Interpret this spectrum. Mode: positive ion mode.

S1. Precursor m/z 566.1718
top, above 70% of base peak:
163.039 [C9H7O3+] 177.055 [C10H9O3+]
mid, 10-30%:
145.028 [C9H5O2+]
low, below 10%:
117.034 307.081 [C15H15O7+] 321.097 325.091 331.173 339.109
Identity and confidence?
Level 4: C22H32NO16+. Retention 2.1 min.

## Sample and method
Species: Cucumis melo
Instrument: Q Exactive
Sample metadata: material: leaf 2; treatment: Bacillus FZB42
Project: bacterized plants
Keywords: Bacterized plants
Accession: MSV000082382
